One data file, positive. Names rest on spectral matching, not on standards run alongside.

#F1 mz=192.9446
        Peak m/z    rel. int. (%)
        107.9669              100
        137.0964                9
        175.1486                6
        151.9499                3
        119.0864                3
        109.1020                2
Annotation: Unassigned. Retention 968 s. CE 30.

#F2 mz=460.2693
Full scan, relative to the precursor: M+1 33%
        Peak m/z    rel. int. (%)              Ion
        119.0855              100         C9H11+
        135.0805               26        C9H11O+
        415.2122               19 C24H31O6+ loss of C2H7N
        281.1390                8      C15H21O5+
        107.0856                5         C8H11+
        460.2646                4      precursor
         69.0336                3
        129.0546                3
        133.0648                2
Annotation: The ion is best explained as C26H38NO6+. Retention 967 s. CE 30.

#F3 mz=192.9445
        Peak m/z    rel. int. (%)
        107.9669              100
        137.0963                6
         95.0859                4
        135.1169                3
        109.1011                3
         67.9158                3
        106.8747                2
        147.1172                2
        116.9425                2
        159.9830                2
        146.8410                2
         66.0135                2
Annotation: Not annotated. Retention 984 s. CE 30.

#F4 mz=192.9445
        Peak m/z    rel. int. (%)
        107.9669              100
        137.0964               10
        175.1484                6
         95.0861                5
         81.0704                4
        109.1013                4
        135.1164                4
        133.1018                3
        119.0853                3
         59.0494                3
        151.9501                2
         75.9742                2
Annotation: Unassigned. Retention 979 s. CE 30.

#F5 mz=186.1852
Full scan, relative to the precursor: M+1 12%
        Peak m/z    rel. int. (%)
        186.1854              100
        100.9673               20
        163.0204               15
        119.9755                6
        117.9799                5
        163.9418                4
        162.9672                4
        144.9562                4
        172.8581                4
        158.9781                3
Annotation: Unknown. Retention 972 s. CE 30.

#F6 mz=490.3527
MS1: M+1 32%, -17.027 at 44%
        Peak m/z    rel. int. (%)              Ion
        455.3151              100 C29H43O4+ loss of H2O + NH3
        177.1637               79        C13H21+
        149.1324               13        C11H17+
        261.1500               12
        279.1595               11      C16H23O4+
        437.3066               11 C29H41O3+ loss of 2 H2O + NH3
        219.1387               11      C14H19O2+
        135.1168               10        C10H15+
        203.1806                9
         95.0858                8         C7H11+
        123.0843                6
Annotation: Ion formula C29H48NO5+; adduct and structure open. Estimated probability 0.99. Retention 987 s. CE 30.

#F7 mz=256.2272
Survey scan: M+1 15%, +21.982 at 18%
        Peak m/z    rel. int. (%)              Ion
        212.2373              100 C14H30N+ loss of CO2
         95.0858               85         C7H11+
        256.2272               73      precursor
         69.0700               63          C5H9+
        221.1899               61 C15H25O+ loss of H2O + NH3
         81.0704               60          C6H9+
        203.1793               58 C15H23+ loss of 2 H2O + NH3
         97.1014               53         C7H13+
         83.0860               43         C6H11+
        109.1012               39         C8H13+
         67.0543               36          C5H7+
        239.2010               34 C15H27O2+ loss of NH3
        121.1016               31         C9H13+
         55.0544               29          C4H7+
        111.1167               27         C8H15+
        123.1167               25         C9H15+
        139.1118               17        C9H15O+
        147.1171               15
        133.1008               15        C10H13+
        107.0856               12         C8H11+
        165.1275               12
        119.0855               11         C9H11+
Annotation: Ion formula C15H30NO2+; adduct and structure open. Estimated probability 1.00. Retention 968 s. CE 30.

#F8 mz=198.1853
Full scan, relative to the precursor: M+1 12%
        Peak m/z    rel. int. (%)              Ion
        198.1854              100      precursor
         86.0605                9        C4H8NO+
         57.0701                1          C4H9+
         71.0854                1         C5H11+
Annotation: Ion C12H24NO+, likely [M+H]+ of C12H23NO; structure open. Estimated probability 0.98. Retention 977 s. CE 30.
Candidates for C12H23NO [M+H]+, with the chance of each: 14% N-Octyl-2-pyrrolidone, CCCCCCCCN1CCCC1=O | 86% something else

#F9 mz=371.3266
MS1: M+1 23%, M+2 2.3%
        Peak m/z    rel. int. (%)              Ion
        268.2635              100      C17H34NO+
        371.3271                2      precursor
Annotation: Ion formula C21H43N2O3+; adduct and structure open. Class: Carboxylic acids and derivatives. Estimated probability 1.00. Retention 988 s. CE 30.

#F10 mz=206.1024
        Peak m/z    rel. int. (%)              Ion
         73.0284              100        C3H5O2+
        206.1025               86      precursor
        160.0971               65 C7H14NO3+ loss of CH2O2
        124.0844               14
        123.0806               12
         88.0761               12       C4H10NO+
        114.0918                7 C6H12NO+ loss of C2H4O4
         83.9445                6
        136.1369                6
         50.9571                5
Annotation: Ion C8H16NO5+, likely [M+H]+ of C8H15NO5; structure open. Estimated probability 0.87. Retention 969 s. CE 30.
Candidates for C8H15NO5 [M+H]+, with the chance of each: 12% O=COCCN(CCO)CCOC=O (in silico) | 88% something else

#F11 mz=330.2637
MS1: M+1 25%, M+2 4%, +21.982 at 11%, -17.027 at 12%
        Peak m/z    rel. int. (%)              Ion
        277.2161              100 C18H29O2+ loss of 2 H2O + NH3
        295.2276               84 C18H31O3+ loss of H2O + NH3
         81.0704               64          C6H9+
        173.1169               63       C9H17O3+
        155.1068               58       C9H15O2+
         67.0544               50          C5H7+
        109.1013               42         C8H13+
         93.0704               37          C7H9+
         95.0859               35         C7H11+
        139.1122               28        C9H15O+
         83.0862               28         C6H11+
        133.1011               26        C10H13+
         69.0699               25          C5H9+
         55.0546               25          C4H7+
         79.0547               22          C6H7+
        193.1228               22
        211.1335               19
        123.1172               19         C9H15+
         57.0701               19          C4H9+
        105.0701               18          C8H9+
         83.0497               18         C5H7O+
        137.0967               17        C9H13O+
Annotation: Ion C18H36NO4+, likely [M+NH4]+ of C18H32O4; structure open. Estimated probability 0.94. Retention 974 s. CE 30.

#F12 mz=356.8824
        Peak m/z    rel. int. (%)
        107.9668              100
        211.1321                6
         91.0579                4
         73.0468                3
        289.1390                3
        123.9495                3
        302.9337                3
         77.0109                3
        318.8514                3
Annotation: Unassigned. Retention 972 s. CE 30.

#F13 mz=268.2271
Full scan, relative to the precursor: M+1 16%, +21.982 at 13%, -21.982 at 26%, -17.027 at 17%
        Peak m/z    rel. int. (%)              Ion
        251.2013              100 C16H27O2+ loss of NH3
         81.0704               96          C6H9+
         95.0855               96         C7H11+
        109.1012               79         C8H13+
        245.2294               79
         73.0468               73
         67.0543               56          C5H7+
         59.0314               55
        123.1168               53         C9H15+
         75.0261               40
        121.1016               37         C9H13+
         91.0581               34
        268.2277               33      precursor
         83.0861               27         C6H11+
         69.0698               25          C5H9+
        215.1809               24
         55.0546               23          C4H7+
         93.0368               22
         71.9510               20
Annotation: Ion formula C16H30NO2+; adduct and structure open. Estimated probability 0.99. Retention 980 s. CE 30.

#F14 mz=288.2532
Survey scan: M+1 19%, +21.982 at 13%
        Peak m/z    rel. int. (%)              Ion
        106.0863              100      C4H12NO2+
        288.2534               50      precursor
         88.0761               48       C4H10NO+
        227.2006               22 C14H27O2+ loss of C2H7NO
         70.0652                9         C4H8N+
        270.2435                4 C16H32NO2+ loss of H2O
         57.0702                3          C4H9+
Annotation: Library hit: Lauryl diethanolamide; C16H33NO3; [M+H]+; CCCCCCCCCCCC(=O)N(CCO)CCO. The spectrum does not place double bonds or branches. Retention 988 s. CE 30.

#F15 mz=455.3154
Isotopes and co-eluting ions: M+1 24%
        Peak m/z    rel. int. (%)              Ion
        177.1640              100        C13H21+
        455.3149               58      precursor
        149.1328               34        C11H17+
        121.1015               28         C9H13+
         95.0856               27         C7H11+
        261.1480               27      C16H21O3+
        219.1368               22
        159.1170               20        C12H15+
        109.1010               19         C8H13+
        107.0853               15         C8H11+
        157.1018               15        C12H13+
        135.1166               14        C10H15+
        279.1577               14
        203.1792               13        C15H23+
        243.1378               13      C16H19O2+
        215.1437               12       C15H19O+
        147.1167               12        C11H15+
        189.1636               12        C14H21+
        233.1538               12      C15H21O2+
        183.1164               12        C14H15+
        173.1327               12        C13H17+
        231.1379               12      C15H19O2+
Annotation: Ion formula C29H43O4+; adduct and structure open. Estimated probability 1.00. Retention 986 s. CE 30.

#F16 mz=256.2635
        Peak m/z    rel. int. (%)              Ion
        212.2374              100 C14H30N+ loss of C2H4O
         95.0857               87         C7H11+
        203.1796               73
         69.0700               65          C5H9+
        221.1897               63
         97.1013               60         C7H13+
         81.0705               54          C6H9+
         83.0860               50         C6H11+
         67.0543               36          C5H7+
        109.1011               34         C8H13+
        256.2631               30      precursor
        239.2004               27
         55.0546               27          C4H7+
        121.1010               26         C9H13+
        123.1169               25         C9H15+
        111.1167               19         C8H15+
        139.1115               19        C9H15O+
        135.1166               13        C10H15+
        133.1014               12
        147.1169               12
        165.1274               11
        137.1325               11        C10H17+
Annotation: Ion formula C16H34NO+; adduct and structure open. Estimated probability 0.99. Retention 968 s. CE 30.

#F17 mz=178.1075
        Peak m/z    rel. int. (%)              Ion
        178.1075              100      precursor
        132.1021               79 C6H14NO2+ loss of CH2O2
         73.0287               41        C3H5O2+
        119.0492               20
         88.0220               18
         58.0654               15         C3H8N+
         88.0758               13 C4H10NO+ loss of C3H6O3
        106.0867               12 C4H12NO2+ loss of C3H4O2
         70.0654               11         C4H8N+
        114.0911                9 C6H12NO+ loss of CH2O2 + H2O
Annotation: Ion formula C7H16NO4+; adduct and structure open. Estimated probability 1.00. Retention 982 s. CE 30.
Candidates for C7H15NO4 [M+H]+, with the chance of each: 21% 2-[bis(2-hydroxyethyl)amino]ethyl formate, O=COCCN(CCO)CCO | 79% something else

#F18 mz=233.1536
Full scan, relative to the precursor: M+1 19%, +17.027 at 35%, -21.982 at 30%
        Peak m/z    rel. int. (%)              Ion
        151.0756              100 C9H11O2+ loss of C6H10
        233.1535               19      precursor
        212.9864                3
        107.9207                2
        161.9226                2
Annotation: Ion formula C15H21O2+; adduct and structure open. Estimated probability 0.93. Retention 969 s. CE 30.

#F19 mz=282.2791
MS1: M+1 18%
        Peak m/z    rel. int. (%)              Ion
        238.2529              100 C16H32N+ loss of C2H4O
        282.2785               42      precursor
         95.0859               13         C7H11+
        109.1013               10         C8H13+
         67.0545               10          C5H7+
         81.0704                8          C6H9+
        200.2027                8
         58.9342                5
Annotation: Ion formula C18H36NO+; adduct and structure open. Estimated probability 1.00. Retention 988 s. CE 30.

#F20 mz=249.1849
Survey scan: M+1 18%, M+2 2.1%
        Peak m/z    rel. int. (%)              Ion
        249.1850              100      precursor
        179.1431               12 C12H19O+ loss of C4H6O
        121.1012                8         C9H13+
        231.1748                4 C16H23O+ loss of H2O
         71.0492                3         C4H7O+
        135.1171                2        C10H15+
        163.1116                1 C11H15O+ loss of C5H10O
        149.0962                1       C10H13O+
        161.1327                1 C12H17+ loss of C4H8O2
        203.1796                1 C15H23+ loss of CH2O2
        189.1268                1 C13H17O+ loss of C3H8O
        177.1270                1 C12H17O+ loss of C4H8O
        210.0220                1
        147.1171                1        C11H15+
         93.0700                1          C7H9+
        133.1009                1        C10H13+
Annotation: Ion formula C16H25O2+; adduct and structure open. Estimated probability 0.99. Retention 991 s. CE 30.

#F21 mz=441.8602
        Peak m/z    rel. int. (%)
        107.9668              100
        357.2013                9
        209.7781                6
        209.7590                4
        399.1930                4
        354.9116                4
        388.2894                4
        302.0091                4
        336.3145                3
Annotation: Not annotated. Retention 989 s. CE 30.

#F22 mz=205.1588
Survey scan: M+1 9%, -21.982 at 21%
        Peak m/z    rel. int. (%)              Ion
        123.0805              100 C8H11O+ loss of C6H10
         87.0444               17
        205.1594               12      precursor
        187.1475                6 C14H19+ loss of H2O
        113.9636                5
        176.9731                4
         69.0700                3
Annotation: Ion formula C14H21O+; adduct and structure open. Estimated probability 0.95. Retention 970 s. CE 30.
Candidates for C14H20O [M+H]+, with the chance of each: 17% Cyclomenol, Cc1cc(C)c(C2CCCCC2)c(O)c1 | 83% something else

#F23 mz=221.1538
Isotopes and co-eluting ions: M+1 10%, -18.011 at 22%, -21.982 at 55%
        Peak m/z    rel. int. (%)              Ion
        221.1538              100      precursor
        165.0914               45 C10H13O2+ loss of C4H8
        121.1013               16         C9H13+
        203.1427               10 C14H19O+ loss of H2O
         95.0859                8         C7H11+
        109.1005                6         C8H13+
        135.1163                6 C10H15+ loss of C4H6O2
         81.0706                6          C6H9+
        203.1788                6
        175.1481                6 C13H19+ loss of CH2O2
        120.9145                5
        113.0596                5        C6H9O2+
        107.0856                4         C8H11+
Annotation: Ion formula C14H21O2+; adduct and structure open. Estimated probability 1.00. Retention 969 s. CE 30.

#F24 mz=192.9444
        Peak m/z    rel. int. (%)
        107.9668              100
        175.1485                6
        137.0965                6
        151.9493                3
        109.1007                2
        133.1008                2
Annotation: Unknown. Retention 990 s. CE 30.

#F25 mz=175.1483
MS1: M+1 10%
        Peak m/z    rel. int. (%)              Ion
        175.1483              100      precursor
        147.1170               40 C11H15+ loss of C2H4
        133.1014               39 C10H13+ loss of C3H6
        119.0856               18 C9H11+ loss of C4H8
        135.1169               13 C10H15+ loss of C3H4
        151.9379                8
Annotation: Ion formula C13H19+; adduct and structure open. Estimated probability 0.98. Retention 966 s. CE 30.

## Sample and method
Instrument: Thermo Q Exactive Orbitrap
Run type: pooled QC
This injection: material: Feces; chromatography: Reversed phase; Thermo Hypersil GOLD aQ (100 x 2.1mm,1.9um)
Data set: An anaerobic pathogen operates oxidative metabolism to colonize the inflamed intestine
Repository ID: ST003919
